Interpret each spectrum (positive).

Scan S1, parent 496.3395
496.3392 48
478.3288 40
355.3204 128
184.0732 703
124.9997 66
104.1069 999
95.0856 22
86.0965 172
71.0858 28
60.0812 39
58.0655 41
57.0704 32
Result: Ion formula C24H51NO7P+; adduct and structure open. Likely class: Glycerophospholipids. Retention 416 s.
Annotated peaks: 58.0655: C3H8N+; 86.0965: C5H12N+; 104.1069: C5H14NO+; 124.9997: C2H6O4P+; 184.0732: C5H15NO4P+; 355.3204: C22H43O3+ (C2H8NO4P lost); 496.3392: C24H51NO7P+ (precursor)

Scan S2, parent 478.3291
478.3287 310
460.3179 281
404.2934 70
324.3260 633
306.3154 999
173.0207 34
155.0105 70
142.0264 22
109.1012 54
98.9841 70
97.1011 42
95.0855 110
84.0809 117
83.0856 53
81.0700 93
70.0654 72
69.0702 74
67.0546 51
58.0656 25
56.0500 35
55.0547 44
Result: [M+H]+ of LPE O-19:2, C24H48NO6P. Retention 411 s.
Annotated peaks: 55.0547: C4H7+; 67.0546: C5H7+; 69.0702: C5H9+; 70.0654: C4H8N+; 81.0700: C6H9+; 83.0856: C6H11+; 84.0809: C5H10N+; 95.0855: C7H11+; 97.1011: C7H13+; 98.9841: H4O4P+; 109.1012: C8H13+; 155.0105: C3H8O5P+; 306.3154: C21H40N+ (C3H9O6P lost); 324.3260: C21H42NO+ (C3H7O5P lost); 404.2934: C21H43NO4P+ (C3H6O2 lost); 460.3179: C24H47NO5P+ (H2O lost); 478.3287: C24H49NO6P+ (precursor)

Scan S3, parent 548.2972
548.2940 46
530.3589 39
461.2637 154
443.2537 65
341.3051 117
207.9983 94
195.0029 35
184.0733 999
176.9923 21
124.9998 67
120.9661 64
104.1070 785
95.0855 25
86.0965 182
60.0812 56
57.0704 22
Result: Ion formula C24H48NNaO9P+; adduct and structure open. Likely class: Glycerophospholipids. Retention 406 s.
Annotated peaks: 60.0812: C3H10N+; 86.0965: C5H12N+; 104.1070: C5H14NO+; 207.9983: C3H8NNaO6P+; 341.3051: C21H41O3+; 461.2637: C21H43NaO7P+ (C3H5NO2 lost); 548.2940: C24H48NNaO9P+ (precursor)

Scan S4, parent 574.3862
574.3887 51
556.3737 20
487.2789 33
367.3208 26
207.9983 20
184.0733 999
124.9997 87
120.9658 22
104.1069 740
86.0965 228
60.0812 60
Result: [M+H]+ of LPC 22:3, C30H56NO7P (rule-based lipid annotation). The chain is known only by its carbons and double bonds. Retention 412 s.
Annotated peaks: 60.0812: C3H10N+; 86.0965: C5H12N+; 104.1069: C5H14NO+; 124.9997: C2H6O4P+; 184.0733: C5H15NO4P+; 574.3887: C30H57NO7P+ (precursor)

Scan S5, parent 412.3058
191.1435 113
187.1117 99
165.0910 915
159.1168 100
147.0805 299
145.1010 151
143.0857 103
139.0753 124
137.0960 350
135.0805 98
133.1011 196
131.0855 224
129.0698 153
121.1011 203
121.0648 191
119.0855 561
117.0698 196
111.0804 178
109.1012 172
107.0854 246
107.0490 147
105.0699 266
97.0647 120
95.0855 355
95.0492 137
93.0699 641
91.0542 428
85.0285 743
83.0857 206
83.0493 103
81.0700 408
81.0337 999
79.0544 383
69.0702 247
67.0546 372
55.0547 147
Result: Level 3: CAR 16:2;O | C23H41NO5 | [M+H]+. Retention 400 s.
Annotated peaks: 55.0547: C4H7+; 67.0546: C5H7+; 69.0702: C5H9+; 79.0544: C6H7+; 81.0337: C5H5O+; 81.0700: C6H9+; 83.0493: C5H7O+; 83.0857: C6H11+; 85.0285: C4H5O2+; 91.0542: C7H7+; 93.0699: C7H9+; 95.0492: C6H7O+; 95.0855: C7H11+; 97.0647: C6H9O+; 105.0699: C8H9+; 107.0490: C7H7O+; 107.0854: C8H11+; 109.1012: C8H13+; 111.0804: C7H11O+; 117.0698: C9H9+; 119.0855: C9H11+; 121.0648: C8H9O+; 121.1011: C9H13+; 129.0698: C10H9+; 131.0855: C10H11+; 133.1011: C10H13+; 135.0805: C9H11O+; 137.0960: C9H13O+; 139.0753: C8H11O2+; 143.0857: C11H11+; 145.1010: C11H13+; 147.0805: C10H11O+; 159.1168: C12H15+; 165.0910: C10H13O2+; 187.1117: C13H15O+; 191.1435: C13H19O+

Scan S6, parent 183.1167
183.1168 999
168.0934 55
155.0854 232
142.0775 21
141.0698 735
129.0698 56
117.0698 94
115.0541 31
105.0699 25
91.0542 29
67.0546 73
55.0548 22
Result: Ion formula C14H15+; adduct and structure open. Retention 403 s.
Annotated peaks: 67.0546: C5H7+ (C9H8 lost); 115.0541: C9H7+ (C5H8 lost); 117.0698: C9H9+ (C5H6 lost); 129.0698: C10H9+ (C4H6 lost); 141.0698: C11H9+ (C3H6 lost); 155.0854: C12H11+ (C2H4 lost); 183.1168: C14H15+ (precursor)

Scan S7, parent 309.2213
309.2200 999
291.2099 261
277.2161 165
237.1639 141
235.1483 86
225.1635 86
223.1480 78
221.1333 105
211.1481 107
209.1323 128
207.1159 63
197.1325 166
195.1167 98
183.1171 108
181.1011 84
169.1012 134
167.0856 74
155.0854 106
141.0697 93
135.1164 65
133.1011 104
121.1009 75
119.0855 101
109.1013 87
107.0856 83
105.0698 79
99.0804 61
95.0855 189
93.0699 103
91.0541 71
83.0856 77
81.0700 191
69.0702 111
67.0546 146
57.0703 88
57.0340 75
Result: Ion formula probably C22H29O+. Retention 407 s.
Annotated peaks: 57.0340: C3H5O+; 57.0703: C4H9+; 67.0546: C5H7+; 69.0702: C5H9+; 81.0700: C6H9+; 83.0856: C6H11+; 91.0541: C7H7+; 93.0699: C7H9+; 95.0855: C7H11+; 99.0804: C6H11O+; 105.0698: C8H9+; 107.0856: C8H11+; 109.1013: C8H13+; 119.0855: C9H11+ (C13H18O lost); 121.1009: C9H13+ (C13H16O lost); 133.1011: C10H13+ (C12H16O lost); 135.1164: C10H15+ (C12H14O lost); 141.0697: C11H9+ (C11H20O lost); 155.0854: C12H11+ (C10H18O lost); 167.0856: C13H11+ (C9H18O lost); 169.1012: C13H13+ (C9H16O lost); 181.1011: C14H13+ (C8H16O lost); 183.1171: C14H15+ (C8H14O lost); 195.1167: C15H15+ (C7H14O lost); 197.1325: C15H17+ (C7H12O lost); 207.1159: C16H15+ (C6H14O lost); 209.1323: C16H17+ (C6H12O lost); 211.1481: C16H19+ (C6H10O lost); 221.1333: C17H17+ (C5H12O lost); 223.1480: C17H19+ (C5H10O lost); 225.1635: C17H21+ (C5H8O lost); 235.1483: C18H19+ (C4H10O lost); 237.1639: C18H21+ (C4H8O lost); 291.2099: C22H27+ (H2O lost); 309.2200: C22H29O+ (precursor)

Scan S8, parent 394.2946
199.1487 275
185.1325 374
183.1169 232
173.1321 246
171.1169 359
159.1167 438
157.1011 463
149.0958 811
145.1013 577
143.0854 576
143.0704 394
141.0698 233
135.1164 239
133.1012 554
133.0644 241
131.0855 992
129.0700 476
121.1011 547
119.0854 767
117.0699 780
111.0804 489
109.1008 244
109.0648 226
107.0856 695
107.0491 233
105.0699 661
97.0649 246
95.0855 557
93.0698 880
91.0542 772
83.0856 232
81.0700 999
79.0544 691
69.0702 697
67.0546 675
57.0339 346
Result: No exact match. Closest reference: 7-hydroxy-1,4a-dimethyl-9-oxo-7-propan-2-yl-2,3,4,4b,5,6,10,10a-octahydrophenanthrene-1-carboxylic acid, CC(C)C1(O)C=C2C(=O)CC3C(C)(C(=O)O)CCCC3(C)C2CC1 ([M+NH4]+ 352.2482), shifted by +42.0470 (+C3H6). 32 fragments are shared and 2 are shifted. That gives C23H36O4 ([M+NH4]+). The formula is firmer than the structure. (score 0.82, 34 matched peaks). Retention 412 s.
Annotated peaks: 67.0546: C5H7+; 69.0702: C5H9+; 79.0544: C6H7+; 81.0700: C6H9+; 91.0542: C7H7+; 93.0698: C7H9+; 95.0855: C7H11+; 97.0649: C6H9O+; 105.0699: C8H9+; 107.0856: C8H11+; 109.0648: C7H9O+; 109.1008: C8H13+; 111.0804: C7H11O+; 117.0699: C9H9+; 119.0854: C9H11+; 121.1011: C9H13+; 129.0700: C10H9+; 131.0855: C10H11+; 133.1012: C10H13+; 135.1164: C10H15+; 143.0854: C11H11+; 145.1013: C11H13+; 149.0958: C10H13O+; 157.1011: C12H13+; 159.1167: C12H15+; 171.1169: C13H15+; 173.1321: C13H17+; 183.1169: C14H15+; 185.1325: C14H17+; 199.1487: C15H19+ (C8H21NO4 lost)

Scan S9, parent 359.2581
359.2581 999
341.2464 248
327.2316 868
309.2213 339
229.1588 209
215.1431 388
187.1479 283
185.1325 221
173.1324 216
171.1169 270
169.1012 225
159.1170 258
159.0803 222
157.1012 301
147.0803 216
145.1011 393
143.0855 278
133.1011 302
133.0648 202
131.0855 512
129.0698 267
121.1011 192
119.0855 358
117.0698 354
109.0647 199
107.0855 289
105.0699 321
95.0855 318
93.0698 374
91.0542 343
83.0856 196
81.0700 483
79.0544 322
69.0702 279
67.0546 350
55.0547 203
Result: Ion formula probably C23H35O3+. Retention 399 s.
Annotated peaks: 55.0547: C4H7+; 67.0546: C5H7+; 69.0702: C5H9+; 79.0544: C6H7+; 81.0700: C6H9+; 83.0856: C6H11+; 91.0542: C7H7+; 93.0698: C7H9+; 95.0855: C7H11+; 105.0699: C8H9+; 107.0855: C8H11+; 109.0647: C7H9O+; 117.0698: C9H9+; 119.0855: C9H11+; 121.1011: C9H13+; 129.0698: C10H9+; 131.0855: C10H11+; 133.0648: C9H9O+; 133.1011: C10H13+; 143.0855: C11H11+; 145.1011: C11H13+; 147.0803: C10H11O+; 157.1012: C12H13+; 159.0803: C11H11O+; 159.1170: C12H15+; 169.1012: C13H13+ (C10H22O3 lost); 171.1169: C13H15+ (C10H20O3 lost); 173.1324: C13H17+ (C10H18O3 lost); 185.1325: C14H17+ (C9H18O3 lost); 187.1479: C14H19+ (C9H16O3 lost); 215.1431: C15H19O+ (C8H16O2 lost); 229.1588: C16H21O+ (C7H14O2 lost); 309.2213: C22H29O+ (CH6O2 lost); 327.2316: C22H31O2+ (CH4O lost); 341.2464: C23H33O2+ (H2O lost); 359.2581: C23H35O3+ (precursor)

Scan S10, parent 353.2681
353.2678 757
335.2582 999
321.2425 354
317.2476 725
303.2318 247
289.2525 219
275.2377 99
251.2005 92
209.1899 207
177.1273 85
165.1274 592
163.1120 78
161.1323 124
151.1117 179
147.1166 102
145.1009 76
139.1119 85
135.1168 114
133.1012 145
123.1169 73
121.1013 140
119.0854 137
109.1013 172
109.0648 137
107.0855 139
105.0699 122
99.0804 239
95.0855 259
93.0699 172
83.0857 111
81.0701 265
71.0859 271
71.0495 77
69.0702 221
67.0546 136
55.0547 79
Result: Level 3: related to the [M+H]+ ion of Isomuronic acid, CC(=O)CCCCCCCCCCCCCC1OC(=O)C(C)=C1C(=O)O, with +H2 -O (-13.9793 Da). (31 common, 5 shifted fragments) So [M+H]+ of C21H36O4. The scaffold is a hypothesis. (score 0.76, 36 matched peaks). Retention 406 s.
Annotated peaks: 55.0547: C4H7+; 67.0546: C5H7+; 69.0702: C5H9+; 71.0495: C4H7O+; 71.0859: C5H11+; 81.0701: C6H9+; 83.0857: C6H11+; 93.0699: C7H9+; 95.0855: C7H11+; 105.0699: C8H9+; 107.0855: C8H11+; 109.0648: C7H9O+; 109.1013: C8H13+; 119.0854: C9H11+; 121.1013: C9H13+; 123.1169: C9H15+; 133.1012: C10H13+; 135.1168: C10H15+; 145.1009: C11H13+; 147.1166: C11H15+; 161.1323: C12H17+ (C9H20O4 lost); 275.2377: C19H31O+ (C2H6O3 lost); 289.2525: C20H33O+ (CH2O2 + H2O lost); 303.2318: C20H31O2+ (CH6O2 lost); 317.2476: C21H33O2+ (2 H2O lost); 321.2425: C20H33O3+ (CH4O lost); 335.2582: C21H35O3+ (H2O lost); 353.2678: C21H37O4+ (precursor)

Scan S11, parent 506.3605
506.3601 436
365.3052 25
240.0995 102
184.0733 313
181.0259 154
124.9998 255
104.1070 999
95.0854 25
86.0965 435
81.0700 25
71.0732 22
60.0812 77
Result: C26H53NO6P+; most likely C26H52NO6P as [M+H]+. No structure assigned. Likely class: Glycerophospholipids. Retention 395 s.
Annotated peaks: 60.0812: C3H10N+; 86.0965: C5H12N+; 104.1070: C5H14NO+; 124.9998: C2H6O4P+; 181.0259: C5H10O5P+; 184.0733: C5H15NO4P+; 240.0995: C8H19NO5P+; 506.3601: C26H53NO6P+ (precursor)

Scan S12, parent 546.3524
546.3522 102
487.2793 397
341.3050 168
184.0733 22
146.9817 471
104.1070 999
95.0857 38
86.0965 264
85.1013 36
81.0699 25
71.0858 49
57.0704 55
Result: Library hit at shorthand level: LPC 18:0 | C26H54NO7P | [M+Na]+. Compound class: lysophosphatidylcholine. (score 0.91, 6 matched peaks). Retention 408 s.
Annotated peaks: 81.0699: C6H9+; 85.1013: C6H13+; 86.0965: C5H12N+; 95.0857: C7H11+; 104.1070: C5H14NO+; 146.9817: C2H5NaO4P+; 341.3050: C21H41O3+; 487.2793: C23H45NaO7P+ (C3H9N lost); 546.3522: C26H54NNaO7P+ (precursor)

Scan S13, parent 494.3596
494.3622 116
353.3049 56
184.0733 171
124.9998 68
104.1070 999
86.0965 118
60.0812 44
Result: [M+H]+ of LPC O-17:1, C25H52NO6P. Retention 393 s.
Annotated peaks: 60.0812: C3H10N+; 86.0965: C5H12N+; 104.1070: C5H14NO+; 124.9998: C2H6O4P+; 184.0733: C5H15NO4P+; 353.3049: C22H41O3+ (C3H12NO3P lost); 494.3622: C25H53NO6P+ (precursor)

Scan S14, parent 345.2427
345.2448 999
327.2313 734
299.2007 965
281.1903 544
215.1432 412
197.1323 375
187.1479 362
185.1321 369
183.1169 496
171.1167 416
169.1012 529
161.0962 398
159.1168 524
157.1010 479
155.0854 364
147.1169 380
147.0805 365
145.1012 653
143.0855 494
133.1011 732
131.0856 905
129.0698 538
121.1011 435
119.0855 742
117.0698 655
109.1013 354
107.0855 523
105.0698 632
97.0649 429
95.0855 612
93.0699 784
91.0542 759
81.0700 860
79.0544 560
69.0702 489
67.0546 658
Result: Unknown. Retention 400 s.

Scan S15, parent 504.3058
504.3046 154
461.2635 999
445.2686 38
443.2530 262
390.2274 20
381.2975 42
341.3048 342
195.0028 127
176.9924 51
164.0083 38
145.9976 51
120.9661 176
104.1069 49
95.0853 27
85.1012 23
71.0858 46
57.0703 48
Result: C23H48NO7P, seen as [M+Na]+: LPE 18:0. Compound class: lysophosphatidylethanolamine. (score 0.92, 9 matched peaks). Retention 411 s.
Annotated peaks: 145.9976: C2H6NNaO3P+; 164.0083: C2H8NNaO4P+; 176.9924: C3H7NaO5P+; 195.0028: C3H9NaO6P+; 341.3048: C21H41O3+ (C2H7NNaO4P lost); 381.2975: C21H42NaO4+ (C2H6NO3P lost); 443.2530: C21H41NaO6P+ (C2H7NO lost); 445.2686: C21H43NaO6P+ (C2H5NO lost); 461.2635: C21H43NaO7P+ (C2H5N lost); 504.3046: C23H48NNaO7P+ (precursor)

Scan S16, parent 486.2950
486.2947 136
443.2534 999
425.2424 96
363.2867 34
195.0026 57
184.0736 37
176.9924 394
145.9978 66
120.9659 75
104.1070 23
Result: [M+Na]+ of LPE O-18:2, C23H46NO6P. Retention 394 s.
Annotated peaks: 145.9978: C2H6NNaO3P+; 176.9924: C3H7NaO5P+; 195.0026: C3H9NaO6P+; 425.2424: C21H39NaO5P+ (C2H7NO lost); 443.2534: C21H41NaO6P+ (C2H5N lost); 486.2947: C23H46NNaO6P+ (precursor)

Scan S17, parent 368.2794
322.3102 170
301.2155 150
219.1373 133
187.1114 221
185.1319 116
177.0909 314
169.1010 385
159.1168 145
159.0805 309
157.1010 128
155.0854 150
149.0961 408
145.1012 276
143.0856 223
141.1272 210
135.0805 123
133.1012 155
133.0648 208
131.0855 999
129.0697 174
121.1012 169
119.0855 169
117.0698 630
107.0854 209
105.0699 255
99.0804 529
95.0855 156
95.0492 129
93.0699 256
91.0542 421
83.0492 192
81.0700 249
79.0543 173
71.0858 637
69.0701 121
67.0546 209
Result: Ion formula C21H38NO4+; adduct and structure open. Retention 401 s.
Annotated peaks: 67.0546: C5H7+; 69.0701: C5H9+; 71.0858: C5H11+; 79.0543: C6H7+; 81.0700: C6H9+; 83.0492: C5H7O+; 91.0542: C7H7+; 93.0699: C7H9+; 95.0492: C6H7O+; 95.0855: C7H11+; 99.0804: C6H11O+; 105.0699: C8H9+; 107.0854: C8H11+; 117.0698: C9H9+; 119.0855: C9H11+; 121.1012: C9H13+; 129.0697: C10H9+; 131.0855: C10H11+; 133.0648: C9H9O+; 133.1012: C10H13+; 135.0805: C9H11O+; 141.1272: C9H17O+; 143.0856: C11H11+; 145.1012: C11H13+; 149.0961: C10H13O+; 155.0854: C12H11+; 157.1010: C12H13+; 159.0805: C11H11O+; 159.1168: C12H15+; 169.1010: C13H13+ (C8H25NO4 lost); 177.0909: C11H13O2+ (C10H25NO2 lost); 185.1319: C14H17+ (C7H21NO4 lost); 187.1114: C13H15O+ (C8H23NO3 lost); 301.2155: C20H29O2+ (CH9NO2 lost)

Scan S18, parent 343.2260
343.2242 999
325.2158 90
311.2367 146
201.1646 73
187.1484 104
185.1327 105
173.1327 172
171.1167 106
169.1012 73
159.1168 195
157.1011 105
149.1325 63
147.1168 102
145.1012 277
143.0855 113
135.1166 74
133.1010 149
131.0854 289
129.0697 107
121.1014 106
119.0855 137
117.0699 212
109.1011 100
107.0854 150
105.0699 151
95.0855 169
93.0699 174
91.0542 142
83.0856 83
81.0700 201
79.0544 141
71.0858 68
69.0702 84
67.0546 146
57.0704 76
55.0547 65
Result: No confident match or formula. Retention 410 s.

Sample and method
Source given for the study: environmental samples
Mass spectrometer: Q Exactive
Method: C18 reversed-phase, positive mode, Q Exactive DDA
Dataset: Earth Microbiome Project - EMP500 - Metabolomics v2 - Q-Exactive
